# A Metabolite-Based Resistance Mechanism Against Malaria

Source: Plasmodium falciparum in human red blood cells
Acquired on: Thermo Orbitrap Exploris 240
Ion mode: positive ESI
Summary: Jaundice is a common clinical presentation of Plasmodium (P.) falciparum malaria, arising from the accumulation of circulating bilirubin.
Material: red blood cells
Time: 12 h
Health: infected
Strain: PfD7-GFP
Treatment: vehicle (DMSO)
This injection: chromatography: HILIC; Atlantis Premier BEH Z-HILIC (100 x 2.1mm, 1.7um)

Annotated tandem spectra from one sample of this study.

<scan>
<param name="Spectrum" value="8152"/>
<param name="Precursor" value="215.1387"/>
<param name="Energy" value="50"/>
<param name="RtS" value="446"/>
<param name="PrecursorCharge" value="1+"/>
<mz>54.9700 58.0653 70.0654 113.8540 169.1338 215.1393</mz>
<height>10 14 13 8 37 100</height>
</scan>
The ion is C10H19N2O3+. Likely class: Carboxylic acids and derivatives.
Annotated peaks: 215.1393: C10H19N2O3+ (precursor); 169.1338: C9H17N2O+ (CH2O2 lost); 70.0654: C4H8N+ (C6H11NO3 lost); 58.0653: C3H8N+ (C7H11NO3 lost)

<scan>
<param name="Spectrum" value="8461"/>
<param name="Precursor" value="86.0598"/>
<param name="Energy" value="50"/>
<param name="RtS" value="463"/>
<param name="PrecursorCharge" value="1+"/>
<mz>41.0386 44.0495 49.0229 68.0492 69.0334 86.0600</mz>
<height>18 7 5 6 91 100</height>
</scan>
The ion is C4H8NO+.
Annotated peaks: 86.0600: C4H8NO+ (precursor); 69.0334: C4H5O+ (NH3 lost); 68.0492: C4H6N+ (H2O lost); 44.0495: C2H6N+ (C2H2O lost); 41.0386: C3H5+ (CH3NO lost)

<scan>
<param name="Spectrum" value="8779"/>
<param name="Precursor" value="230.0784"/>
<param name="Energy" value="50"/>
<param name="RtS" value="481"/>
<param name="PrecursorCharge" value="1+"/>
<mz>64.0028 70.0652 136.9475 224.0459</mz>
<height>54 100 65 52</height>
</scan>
The ion is C8H17KNO4+. Another ion of the same compound would help confirm this.
Annotated peaks: 70.0652: C4H8N+ (C4H9KO4 lost)

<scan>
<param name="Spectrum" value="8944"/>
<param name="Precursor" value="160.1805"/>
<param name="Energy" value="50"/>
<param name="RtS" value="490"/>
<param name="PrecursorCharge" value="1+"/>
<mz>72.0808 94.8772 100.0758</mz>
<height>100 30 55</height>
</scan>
The ion is C8H22N3+. Likely class: Organonitrogen compounds.
Annotated peaks: 72.0808: C4H10N+ (C4H12N2 lost)

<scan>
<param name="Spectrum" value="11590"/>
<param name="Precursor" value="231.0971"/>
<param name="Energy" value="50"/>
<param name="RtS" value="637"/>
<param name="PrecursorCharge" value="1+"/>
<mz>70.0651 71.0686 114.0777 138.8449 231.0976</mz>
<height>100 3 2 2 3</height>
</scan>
The ion is C9H15N2O5+. Likely class: Carboxylic acids and derivatives.
Annotated peaks: 231.0976: C9H15N2O5+ (precursor); 70.0651: C4H8N+ (C5H7NO5 lost)

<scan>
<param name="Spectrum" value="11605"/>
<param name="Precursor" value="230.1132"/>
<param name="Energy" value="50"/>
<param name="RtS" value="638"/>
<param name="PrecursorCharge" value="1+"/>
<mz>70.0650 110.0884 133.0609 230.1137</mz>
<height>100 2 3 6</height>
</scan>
The ion is C9H16N3O4+. Likely class: Carboxylic acids and derivatives.
Annotated peaks: 230.1137: C9H16N3O4+ (precursor); 70.0650: C4H8N+ (C5H8N2O4 lost)
Structure candidates for C9H15N3O4 [M+H]+, most likely first: Pro-Gly-Gly, O=C(O)CNC(=O)CNC(=O)C1CCCN1 0.18; other 0.82

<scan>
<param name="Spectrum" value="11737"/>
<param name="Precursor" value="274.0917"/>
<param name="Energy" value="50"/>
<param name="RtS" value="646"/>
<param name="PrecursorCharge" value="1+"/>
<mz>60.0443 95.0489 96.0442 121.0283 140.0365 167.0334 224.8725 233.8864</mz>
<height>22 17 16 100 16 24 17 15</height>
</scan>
The ion is C11H16NO7+.
Annotated peaks: 167.0334: C8H7O4+ (C3H9NO3 lost); 121.0283: C7H5O2+ (C4H11NO5 lost); 96.0442: C5H6NO+ (C6H10O6 lost); 95.0489: C6H7O+ (C5H9NO6 lost); 60.0443: C2H6NO+
Structure candidates for C11H17NO8 [M+H-H2O]+, most likely first: 5-N-Acetyl-2-deoxy-2,3-didehydro-neuraminic acid, CC(=O)NC1C(O)C=C(C(=O)O)OC1C(O)C(O)CO 0.30; other 0.70

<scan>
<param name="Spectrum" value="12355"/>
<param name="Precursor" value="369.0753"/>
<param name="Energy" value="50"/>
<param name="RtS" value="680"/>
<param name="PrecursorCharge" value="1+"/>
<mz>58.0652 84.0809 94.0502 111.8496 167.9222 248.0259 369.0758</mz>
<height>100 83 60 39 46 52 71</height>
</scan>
Likely formula C10H22N2O7S2 ([M+Na]+, ion C10H22N2NaO7S2+). Another ion of the same compound would help confirm this.
Annotated peaks: 369.0758: C10H22N2NaO7S2+ (precursor); 248.0259: C5H14NO6S2+ (C5H8NNaO lost); 94.0502: C2H8NO3+; 84.0809: C5H10N+; 58.0652: C3H8N+

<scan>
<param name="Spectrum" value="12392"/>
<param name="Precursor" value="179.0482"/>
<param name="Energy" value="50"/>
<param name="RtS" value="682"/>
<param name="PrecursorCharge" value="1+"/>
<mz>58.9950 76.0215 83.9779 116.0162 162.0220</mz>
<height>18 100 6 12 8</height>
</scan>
The ion is C5H11N2O3S+.
Annotated peaks: 162.0220: C5H8NO3S+ (NH3 lost); 116.0162: C4H6NOS+ (CH5NO2 lost); 76.0215: C2H6NS+ (C3H5NO3 lost); 58.9950: C2H3S+ (C3H8N2O3 lost)

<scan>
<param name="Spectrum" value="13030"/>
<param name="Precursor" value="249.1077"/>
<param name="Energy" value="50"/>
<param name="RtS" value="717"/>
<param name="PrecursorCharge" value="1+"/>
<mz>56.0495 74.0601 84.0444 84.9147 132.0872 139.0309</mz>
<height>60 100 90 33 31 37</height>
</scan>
Likely formula C9H16N2O6 ([M+H]+, ion C9H17N2O6+). Likely class: Carboxylic acids and derivatives.
Annotated peaks: 84.0444: C4H6NO+ (C5H11NO5 lost); 74.0601: C3H8NO+ (C6H9NO5 lost); 56.0495: C3H6N+ (C6H11NO6 lost)
Structure candidates for C9H16N2O6 [M+H]+, most likely first: Thr-Glu, CC(O)C(N)C(=O)NC(CCC(=O)O)C(=O)O 0.39; other 0.61

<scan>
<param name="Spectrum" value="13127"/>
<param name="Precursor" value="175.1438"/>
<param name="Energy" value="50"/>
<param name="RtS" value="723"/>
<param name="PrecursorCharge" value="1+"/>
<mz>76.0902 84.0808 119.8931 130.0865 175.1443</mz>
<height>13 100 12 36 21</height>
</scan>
Likely formula C8H18N2O2 ([M+H]+, ion C8H19N2O2+). Likely class: Carboxylic acids and derivatives.
Annotated peaks: 175.1443: C8H19N2O2+ (precursor); 130.0865: C6H12NO2+ (C2H7N lost); 84.0808: C5H10N+ (C3H9NO2 lost)
Structure candidates for C8H18N2O2 [M+H]+, most likely first: N6,N6-Dimethyllysine, CN(C)CCCCC(N)C(=O)O 0.42; other 0.58

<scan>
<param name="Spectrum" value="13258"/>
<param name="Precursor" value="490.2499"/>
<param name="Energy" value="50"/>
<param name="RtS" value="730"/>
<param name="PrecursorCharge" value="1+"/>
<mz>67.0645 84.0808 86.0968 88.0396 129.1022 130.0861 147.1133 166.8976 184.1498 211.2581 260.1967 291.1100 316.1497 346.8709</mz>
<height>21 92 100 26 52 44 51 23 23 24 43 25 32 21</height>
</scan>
Likely formula C20H35N5O9 ([M+H]+, ion C20H36N5O9+). Likely class: Polypeptides.
Annotated peaks: 316.1497: C13H22N3O6+ (C7H14N2O3 lost); 260.1967: C12H26N3O3+; 147.1133: C6H15N2O2+; 130.0861: C6H12NO2+; 129.1022: C6H13N2O+; 88.0396: C3H6NO2+; 86.0968: C5H12N+; 84.0808: C5H10N+
Structure candidates for C20H35N5O9 [M+H]+, most likely first: CC(C)CC(NC(=O)C(CC(=O)O)NC(=O)C(N)CC(=O)O)C(=O)NC(CCCCN)C(=O)O (in silico) 0.06; CCC(C)C(NC(=O)C(CC(=O)O)NC(=O)C(N)CC(=O)O)C(=O)NC(CCCCN)C(=O)O (in silico) 0.04; other 0.90

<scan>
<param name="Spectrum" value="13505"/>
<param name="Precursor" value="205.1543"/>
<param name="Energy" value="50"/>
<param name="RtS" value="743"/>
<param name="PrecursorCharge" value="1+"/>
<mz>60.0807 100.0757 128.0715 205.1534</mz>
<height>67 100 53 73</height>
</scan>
The ion is C9H21N2O3+.
Annotated peaks: 205.1534: C9H21N2O3+ (precursor); 100.0757: C5H10NO+ (C4H11NO2 lost); 60.0807: C3H10N+ (C6H11NO3 lost)
Structure candidates, most likely first: [(5S)-5-amino-5-carboxy-2-hydroxypentyl]-trimethylazanium, C[N+](C)(C)CC(O)CCC(N)C(=O)O as [M+H]+ 0.17; 3-Hydroxy-N6,N6,N6-trimethyl-lysine, C[N+](C)(C)CCCC(O)C(N)C(=O)O as [M]+ 0.05; other 0.78

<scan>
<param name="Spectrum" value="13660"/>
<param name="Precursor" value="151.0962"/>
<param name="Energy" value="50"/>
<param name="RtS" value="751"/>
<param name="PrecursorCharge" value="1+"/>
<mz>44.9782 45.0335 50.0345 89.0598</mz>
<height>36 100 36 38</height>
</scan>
Likely formula C6H14O4 ([M+H]+, ion C6H15O4+). Likely class: Organooxygen compounds.
Annotated peaks: 89.0598: C4H9O2+ (C2H6O2 lost); 45.0335: C2H5O+ (C4H10O3 lost)
Structure candidates for C6H14O4 [M+H]+, most likely first: Triethylene glycol, OCCOCCOCCO 0.48; other 0.52

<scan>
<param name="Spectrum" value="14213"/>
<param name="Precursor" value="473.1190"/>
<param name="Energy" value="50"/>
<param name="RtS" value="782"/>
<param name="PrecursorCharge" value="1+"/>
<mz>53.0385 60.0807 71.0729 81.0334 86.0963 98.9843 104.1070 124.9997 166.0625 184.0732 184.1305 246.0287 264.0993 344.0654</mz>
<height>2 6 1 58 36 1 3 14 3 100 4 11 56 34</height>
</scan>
Likely formula C14H26N4O10P2 ([M+H]+, ion C14H27N4O10P2+). Likely class: Organooxygen compounds.
Annotated peaks: 344.0654: C10H20NO8P2+ (C4H7N3O2 lost); 264.0993: C10H19NO5P+; 184.0732: C5H15NO4P+; 124.9997: C2H6O4P+; 86.0963: C5H12N+; 81.0334: C5H5O+; 60.0807: C3H10N+
Structure candidates for C14H26N4O10P2 [M+H]+, most likely first: C[N+](C)(C)CCOP(=O)(O)OP(=O)([O-])OCC1OC(n2ccc(N)nc2=O)CC1O 0.31; other 0.69

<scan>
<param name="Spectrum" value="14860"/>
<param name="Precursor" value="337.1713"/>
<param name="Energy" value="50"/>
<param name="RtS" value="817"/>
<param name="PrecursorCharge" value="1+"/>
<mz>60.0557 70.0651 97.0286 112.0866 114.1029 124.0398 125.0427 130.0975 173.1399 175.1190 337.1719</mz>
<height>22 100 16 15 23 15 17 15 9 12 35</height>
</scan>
Likely formula C12H24N4O7 ([M+H]+, ion C12H25N4O7+).
Annotated peaks: 337.1719: C12H25N4O7+ (precursor); 175.1190: C6H15N4O2+ (C6H10O5 lost); 173.1399: C7H17N4O+ (C5H8O6 lost); 130.0975: C5H12N3O+; 124.0398: C6H6NO2+; 114.1029: C5H12N3+; 112.0866: C5H10N3+; 97.0286: C5H5O2+; 70.0651: C4H8N+
Structure candidates for C12H24N4O7 [M+H]+, most likely first: NC(N)=NCCCC(NCC(=O)C(O)C(O)C(O)CO)C(=O)O 0.04; N2-Fructopyranosylarginine, N=C(N)NCCCC(NCC1(O)OCC(O)C(O)C1O)C(=O)O 0.04; NC(N)=NCCCC(N)C(=O)OCC1OC(O)C(O)C(O)C1O 0.04; other 0.88

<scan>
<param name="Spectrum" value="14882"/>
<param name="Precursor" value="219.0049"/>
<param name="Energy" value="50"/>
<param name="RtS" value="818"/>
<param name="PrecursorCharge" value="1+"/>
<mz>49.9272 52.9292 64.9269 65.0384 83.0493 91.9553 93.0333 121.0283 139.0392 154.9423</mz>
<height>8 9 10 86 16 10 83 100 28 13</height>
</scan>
The ion is C7H8O6P+.
Annotated peaks: 139.0392: C7H7O3+ (HPO3 lost); 121.0283: C7H5O2+ (H3PO4 lost); 93.0333: C6H5O+ (CH3O5P lost); 83.0493: C5H7O+ (C2HO5P lost); 65.0384: C5H5+ (C2H3O6P lost)

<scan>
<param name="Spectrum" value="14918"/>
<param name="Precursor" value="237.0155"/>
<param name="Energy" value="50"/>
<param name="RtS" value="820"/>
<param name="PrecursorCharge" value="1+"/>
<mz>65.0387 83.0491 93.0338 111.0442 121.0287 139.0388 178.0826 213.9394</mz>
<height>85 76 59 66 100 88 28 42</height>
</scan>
The ion is C7H10O7P+.
Annotated peaks: 139.0388: C7H7O3+ (H3PO4 lost); 121.0287: C7H5O2+ (H5O5P lost); 111.0442: C6H7O2+ (CH3O5P lost); 93.0338: C6H5O+ (CH5O6P lost); 83.0491: C5H7O+ (C2H3O6P lost); 65.0387: C5H5+ (C2H5O7P lost)
Structure candidates, most likely first: shikimate-3-phosphate, O=C(O)C1=CC(OP(=O)(O)O)C(O)C(O)C1 as [M+H-H2O]+ 0.24; O=C1C=C(COP(=O)(O)O)C(O)C2OC12 as [M+H]+ (in silico) 0.05; other 0.71

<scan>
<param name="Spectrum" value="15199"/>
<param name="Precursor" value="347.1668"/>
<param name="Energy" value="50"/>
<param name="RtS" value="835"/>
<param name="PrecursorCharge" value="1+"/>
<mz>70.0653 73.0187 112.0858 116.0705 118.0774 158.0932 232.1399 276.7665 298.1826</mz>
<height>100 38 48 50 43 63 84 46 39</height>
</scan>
Likely formula C12H22N6O6 ([M+H]+, ion C12H23N6O6+).
Annotated peaks: 232.1399: C8H18N5O3+ (C4H5NO3 lost); 116.0705: C5H10NO2+; 70.0653: C4H8N+
Structure candidates for C12H22N6O6 [M+H]+, most likely first: Asp-Gly-Arg, NC(N)=NCCCC(NC(=O)CNC(=O)C(N)CC(=O)O)C(=O)O 0.20; other 0.80

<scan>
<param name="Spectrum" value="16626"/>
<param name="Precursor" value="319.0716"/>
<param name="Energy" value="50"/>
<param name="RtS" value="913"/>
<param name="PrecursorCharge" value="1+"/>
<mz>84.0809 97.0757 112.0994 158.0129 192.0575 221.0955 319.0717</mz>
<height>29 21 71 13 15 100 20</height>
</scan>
Likely formula C8H19N2O7PS ([M+H]+, ion C8H20N2O7PS+).
Annotated peaks: 319.0717: C8H20N2O7PS+ (precursor); 221.0955: C8H17N2O3S+ (H3PO4 lost); 158.0129: C6H7O3P+•; 97.0757: C5H9N2+; 84.0809: C5H10N+
Structure candidates for C8H19N2O7PS [M+H]+, most likely first: O=P(O)(O)OCCN1CCN(CCS(=O)(=O)O)CC1 (in silico) 0.24; other 0.76

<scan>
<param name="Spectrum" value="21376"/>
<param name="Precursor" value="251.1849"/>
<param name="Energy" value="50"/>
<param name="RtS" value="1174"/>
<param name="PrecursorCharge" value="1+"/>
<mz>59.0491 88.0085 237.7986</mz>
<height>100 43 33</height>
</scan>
The ion is C12H27O5+.
Annotated peaks: 59.0491: C3H7O+ (C9H20O4 lost)
Structure candidates for C12H26O5 [M+H]+, most likely first: Tetrapropylene glycol, CC(O)COC(C)COC(C)COC(C)CO 0.30; other 0.70
